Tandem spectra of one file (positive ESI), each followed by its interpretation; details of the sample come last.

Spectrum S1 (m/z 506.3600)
Strong (> 15 %)	104.1070 [C5H14NO+]	86.0964 [C5H12N+]	506.3607 [C26H53NO6P+ precursor]	124.9999 [C2H6O4P+]	184.0734 [C5H15NO4P+]	60.0811 [C3H10N+]
Weak (≤ 15 %)	71.0730	181.0261 [C5H10O5P+]	98.9842 [H4O4P+]	240.0996 [C8H19NO5P+]	365.3049 [C23H41O3+]	67.0544	81.0700	95.0856	56.0498	62.0603
Result: Ion C26H53NO6P+, likely [M+H]+ of C26H52NO6P; structure open. Estimated probability 0.94. It comes off at 180 s.

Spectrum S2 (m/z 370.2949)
Strong (> 15 %)	106.0500 [C3H8NO3+]	60.0447 [C2H6NO+]	88.0394 [C3H6NO2+]
Weak (≤ 15 %)	81.0700 [C6H9+]	69.0700 [C5H9+]	95.0856 [C7H11+]	67.0544 [C5H7+]	55.0546 [C4H7+]	83.0856 [C6H11+]	370.2937 [C21H40NO4+ precursor]	93.0701 [C7H9+]	109.1012 [C8H13+]	121.1013	135.1169	107.0856	97.1011	79.0543	352.2845	57.0703	134.0811	265.2532	116.0706
Result: Composition C21H40NO4+; not identified further. Estimated probability 1.00. It comes off at 187 s.

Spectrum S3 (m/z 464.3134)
Strong (> 15 %)	292.2999 [C20H38N+]	310.3104 [C20H40NO+]	464.3128 [C23H47NO6P+ precursor]	126.0220	446.3032 [C23H45NO5P+ loss of H2O]	81.0699 [C6H9+]	95.0855 [C7H11+]	84.0808 [C5H10N+]	67.0544 [C5H7+]	55.0546 [C4H7+]	93.0699 [C7H9+]	107.0856 [C8H11+]	339.2674	105.0700 [C8H9+]	69.0700 [C5H9+]	109.1012 [C8H13+]	201.1641 [C15H21+]	133.1012 [C10H13+]	121.1013 [C9H13+]	98.9842 [H4O4P+]	119.0856 [C9H11+]
Weak (≤ 15 %)	147.1169 [C11H15+]	208.0639	79.0543 [C6H7+]	135.1169 [C10H15+]	215.1795 [C16H23+]	159.1170 [C12H15+]	161.1325 [C12H17+]	83.0856 [C6H11+]	145.1013 [C11H13+]	70.0652 [C4H8N+]	91.0543 [C7H7+]	56.0498 [C3H6N+]	155.0104 [C3H8O5P+]	175.1482 [C13H19+]	128.0177
Result: Ion C23H47NO6P+, likely [M+H]+ of C23H46NO6P; structure open. Class: Glycerophospholipids. Estimated probability 0.94. It comes off at 190 s.
Ranked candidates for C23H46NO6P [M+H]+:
  CCCCCC=CCC=CCCCCCCCCNCCOP(=O)(O)OCC(O)CO (in silico), p=13%
  something else, p=87%

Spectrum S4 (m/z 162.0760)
Strong (> 15 %)	84.0445 [C4H6NO+ loss of C2H6O3]	116.0707 [C5H10NO2+ loss of CH2O2]	130.0500 [C5H8NO3+ loss of CH4O]
Weak (≤ 15 %)	56.0498 [C3H6N+]	145.0497 [C6H9O4+ loss of NH3]	162.0764 [C6H12NO4+ precursor]	102.0550 [C4H8NO2+ (*CCC(N)C(=O)O)]	74.0601
Result: Glutamic acid gamma methyl ester, C6H11NO4, [M+H]+, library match (level 2). SMILES COC(=O)CCC(N)C(=O)O. It comes off at 190 s.

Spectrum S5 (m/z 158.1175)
Strong (> 15 %)	112.1121 [C7H14N+ loss of CH2O2]	112.0758 [C6H10NO+ loss of C2H6O]	56.0498 [C3H6N+]	158.1175 [C8H16NO2+ precursor]	86.0965 [C5H12N+ loss of C3H4O2]	70.0652 [C4H8N+ loss of C4H8O2]	102.0551 [C4H8NO2+ loss of C4H8]	69.0700 [C5H9+ loss of C3H7NO2]
Weak (≤ 15 %)	84.0445 [C4H6NO+ loss of C4H10O]	98.0601 [C5H8NO+ loss of C3H8O]	84.0809 [C5H10N+ loss of C3H6O2]	130.1226 [C7H16NO+ loss of CO]	140.0708	116.0710 [C5H10NO2+ loss of C3H6]	102.0914	74.0238	130.0861	67.0544	55.0546	95.0491	95.0855
Result: Ion C8H16NO2+, likely [M+H]+ of C8H15NO2; structure open. Estimated probability 0.87. It comes off at 188 s.
Ranked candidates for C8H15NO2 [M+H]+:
  2-(ethenylamino)-4-methylpentanoic acid, C=CNC(CC(C)C)C(=O)O, p=13%
  2-methyl-4-(2-methylpropyl)-1,3-oxazolidin-5-one, CC(C)CC1NC(C)OC1=O, p=4%
  something else, p=83%

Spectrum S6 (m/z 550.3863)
Strong (> 15 %)	184.0732 [C5H15NO4P+]	104.1068 [C5H14NO+]	86.0963 [C5H12N+]	124.9997 [C2H6O4P+]	60.0810 [C3H10N+]	550.3867 [C28H57NO7P+ precursor]
Weak (≤ 15 %)	71.0729	98.9841 [H4O4P+]	532.3759 [C28H55NO6P+ loss of H2O]	69.0699
Result: LPC 20:1, C28H56NO7P, [M+H]+; lysophosphatidylcholine by its class-specific fragments. It comes off at 183 s.

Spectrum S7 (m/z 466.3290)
Strong (> 15 %)	294.3156 [C20H40N+]	466.3301 [C23H49NO6P+ precursor]	312.3262 [C20H42NO+]	448.3185 [C23H47NO5P+ loss of H2O]	84.0808 [C5H10N+]
Weak (≤ 15 %)	55.0546 [C4H7+]	155.0104 [C3H8O5P+]	69.0700 [C5H9+]	98.9843 [H4O4P+]	56.0498 [C3H6N+]	57.0702 [C4H9+]	70.0653 [C4H8N+]	81.0700 [C6H9+]	83.0855 [C6H11+]	58.0655 [C3H8N+]	67.0544 [C5H7+]	95.0856 [C7H11+]	392.2929 [C20H43NO4P+ loss of C3H6O2]	97.1012 [C7H13+]	98.0964 [C6H12N+]	62.0603	86.0964	104.1071	74.0601	142.0265	125.0002	198.0528	71.0856	126.0219	128.0178
Result: Ion C23H49NO6P+, likely [M+H]+ of C23H48NO6P; structure open. Estimated probability 0.97. It comes off at 189 s.

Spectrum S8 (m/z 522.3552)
Strong (> 15 %)	184.0735 [C5H15NO4P+]	104.1070 [C5H14NO+]	86.0964 [C5H12N+]	124.9999 [C2H6O4P+]	522.3557 [C26H53NO7P+ precursor]	60.0811 [C3H10N+]
Weak (≤ 15 %)	71.0730	504.3454 [C26H51NO6P+ loss of H2O]	98.9842 [H4O4P+]	69.0700	55.0546
Result: Fragments are those of a lysophosphatidylcholine. Mass fits LPC 18:1, C26H52NO7P, as [M+H]+. It comes off at 189 s.

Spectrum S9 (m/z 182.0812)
Strong (> 15 %)	136.0758 [C8H10NO+ loss of CH2O2]	123.0441 [C7H7O2+ loss of C2H5NO]	165.0547 [C9H9O3+ loss of NH3]	119.0492 [C8H7O+ loss of CH5NO2]	91.0543 [C7H7+ loss of C2H5NO3]	147.0441 [C9H7O2+ loss of H2O + NH3]
Weak (≤ 15 %)	95.0492 [C6H7O+ loss of C3H5NO2]	182.0804 [C9H12NO3+ precursor]
Result: Composition C9H12NO3+; not identified further. Class: Carboxylic acids and derivatives. Estimated probability 1.00. It comes off at 188 s.

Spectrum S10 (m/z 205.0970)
Strong (> 15 %)	188.0708 [C11H10NO2+ loss of NH3]	146.0602 [C9H8NO+ loss of C2H5NO]	118.0652 [C8H8N+ (*c1c[nH]c2ccccc12)]	72.0809	144.0809 [C10H10N+ loss of CH3NO2]
Weak (≤ 15 %)	60.0447	132.0809 [C9H10N+ (*Cc1c[nH]c2ccccc12)]	159.0919 [C10H11N2+ tryptophan immonium]	170.0602 [C11H8NO+ loss of H2O + NH3]	120.0807	118.0863	159.1124	143.0731	205.0973 [C11H13N2O2+ precursor]	142.0652 [C10H8N+ loss of CH5NO2]	164.0165	130.0652 [C9H8N+ indolylmethyl (quinolinium)]	55.0546	91.0541 [C7H7+]	117.0698 [C9H9+ loss of C2H4N2O2]	160.0759 [C10H10NO+ loss of CH3NO]
Result: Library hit: Tryptophan; C11H12N2O2; [M+H]+; NC(Cc1c[nH]c2ccccc12)C(=O)O. It comes off at 187 s.

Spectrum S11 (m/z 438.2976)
Strong (> 15 %)	266.2844 [C18H36N+]	438.2979 [C21H45NO6P+ precursor]	284.2949 [C18H38NO+]	420.2873 [C21H43NO5P+ loss of H2O]	84.0808 [C5H10N+]
Weak (≤ 15 %)	55.0546	69.0700	155.0105 [C3H8O5P+]	56.0498	98.9843 [H4O4P+]	57.0702	58.0654	364.2614 [C18H39NO4P+ loss of C3H6O2]	83.0856 [C6H11+]	67.0544	70.0652	98.0966 [C6H12N+]	97.1013 [C7H13+]	95.0856 [C7H11+]	81.0700 [C6H9+]	71.0857	74.0601	142.0268 [C2H9NO4P+]
Result: Tentative: LPE O-16:1 (C21H44NO6P, [M+H]+). It comes off at 187 s.

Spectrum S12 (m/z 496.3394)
Strong (> 15 %)	184.0734 [C5H15NO4P+]	104.1070 [C5H14NO+]	86.0964 [C5H12N+]	496.3398 [C24H51NO7P+ precursor]	124.9998 [C2H6O4P+]
Weak (≤ 15 %)	60.0811 [C3H10N+]	478.3293 [C24H49NO6P+ loss of H2O]	71.0730	98.9842	57.0702	313.2732
Result: Lipid: LPC 16:0 (C24H50NO7P, [M+H]+). It comes off at 184 s.

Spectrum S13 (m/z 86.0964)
Strong (> 15 %)	86.0965 [C5H12N+ precursor]	69.0701 [C5H9+ loss of NH3]
Weak (≤ 15 %)	57.0576	69.0337	53.0026	58.0655 [C3H8N+ loss of C2H4]	56.0498	67.0543	68.0496	81.8997	52.8963
Result: Composition C5H12N+; not identified further. Possibly formed in the source. Estimated probability 1.00. It comes off at 181 s.

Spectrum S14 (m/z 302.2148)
Strong (> 15 %)	302.2149 [C16H32NO2S+ precursor]	86.0964 [C5H12N+]	69.0700 [C5H9+]	81.0699 [C6H9+]	143.1181	55.0546 [C4H7+]	285.1880 [C16H29O2S+ loss of NH3]	95.0855 [C7H11+]	83.0856 [C6H11+]	72.0809 [C4H10N+]	58.9953 [C2H3S+]
Weak (≤ 15 %)	67.0544 [C5H7+]	87.0263 [C4H7S+]	101.0420 [C5H9S+]	97.1012 [C7H13+]	198.2219 [C13H28N+]	213.1673 [C13H25S+ loss of C3H7NO2]	109.1013 [C8H13+]	256.2092 [C15H30NS+ loss of CH2O2]	171.1127	57.0702 [C4H9+]	76.0216 [C2H6NS+]	70.0652 [C4H8N+]	88.0216 [C3H6NS+]	157.1334	123.1168 [C9H15+]	115.0576 [C6H11S+]	111.1168 [C8H15+]	86.9899 [C3H3OS+]	122.0271 [C3H8NO2S+]	185.1650	116.0528 [C5H10NS+]	105.0006 [C3H5O2S+]	132.1023 [C6H14NO2+]	185.1286	71.0856 [C5H11+]
Result: Ion C16H32NO2S+, likely [M+H]+ of C16H31NO2S; structure open. Estimated probability 0.98. It comes off at 190 s.
Ranked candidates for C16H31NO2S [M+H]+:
  2-dodecyl-1,3-thiazolidine-4-carboxylic acid, CCCCCCCCCCCCC1NC(C(=O)O)CS1, p=26%
  CCCCCCCCCCC(C)C1NC(C(=O)O)CS1 (in silico), p=5%
  something else, p=69%

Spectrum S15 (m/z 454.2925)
Strong (> 15 %)	313.2737 [C19H37O3+]	62.0603 [C2H8NO+]	57.0702 [C4H9+]
Weak (≤ 15 %)	71.0856 [C5H11+]	282.2794 [C18H36NO+]	95.0856 [C7H11+]	85.1012 [C6H13+]	393.2403 [C19H38O6P+ loss of C2H7NO]	81.0701 [C6H9+]	98.9842 [H4O4P+]	85.0284 [C4H5O2+]	155.0105 [C3H8O5P+]	83.0855 [C6H11+]	67.0544 [C5H7+]	57.0338 [C3H5O+]	436.2820 [C21H43NO6P+ loss of H2O]	69.0700 [C5H9+]	109.1014	55.0546	216.0645	97.1011
Result: Level 3: LPE 16:0 | C21H44NO7P | [M+H]+. The spectrum gives chain length, not branching or attachment site. It comes off at 181 s.

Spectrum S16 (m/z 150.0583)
Strong (> 15 %)	56.0498 [C3H6N+ loss of C2H6O2S]	104.0529 [C4H10NS+ loss of CH2O2]	133.0319 [C5H9O2S+ loss of NH3]	61.0109 [C2H5S+ loss of C3H7NO2]	102.0551 [C4H8NO2+ loss of CH4S]
Weak (≤ 15 %)	87.0264 [C4H7S+ loss of CH5NO2]	150.0581 [C5H12NO2S+ precursor]	74.0601 [C3H8NO+ loss of C2H4OS]	74.0238 [C2H4NO2+ loss of C3H8S]	84.0445 [C4H6NO+ loss of CH6OS]	85.0284 [C4H5O2+ loss of CH7NS]
Result: Methionine, C5H11NO2S, [M+H]+, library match (level 2). SMILES CSCCC(N)C(=O)O. It comes off at 181 s.

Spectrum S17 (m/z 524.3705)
Strong (> 15 %)	104.1070 [C5H14NO+]	184.0734 [C5H15NO4P+]	86.0964 [C5H12N+]	524.3713 [C26H55NO7P+ precursor]	124.9998 [C2H6O4P+]	60.0810 [C3H10N+]
Weak (≤ 15 %)	506.3606 [C26H53NO6P+ loss of H2O]	71.0730	98.9842	57.0702
Result: Level 3: LPC 18:0 | C26H54NO7P | [M+H]+. It comes off at 181 s.

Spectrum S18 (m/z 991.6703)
Strong (> 15 %)	184.0732 [C5H15NO4P+]	104.1069 [C5H14NO+]	496.3395 [C24H51NO7P+]	86.0963 [C5H12N+]	124.9997 [C2H6O4P+]
Weak (≤ 15 %)	71.0730	478.3293 [C24H49NO6P+]	98.9841 [H4O4P+]	991.6713 [C48H101N2O14P2+ precursor]
Result: Composition C48H101N2O14P2+; not identified further. Estimated probability 0.98. It comes off at 187 s.

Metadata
Organism: Mus musculus
Acquired on: Q Exactive
Study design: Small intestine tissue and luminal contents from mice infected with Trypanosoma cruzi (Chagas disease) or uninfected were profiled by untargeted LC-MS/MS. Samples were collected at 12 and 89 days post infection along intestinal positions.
This injection: method: C8 reverse phase, positive mode, Q Exactive ddMS2; setting: duodenum; time: 89 days post infection; distance from anus: 50 cm; health: healthy; material: small intestine tissue; treatment: uninfected control
Study: Mice GIMap Small-Intestine Positive
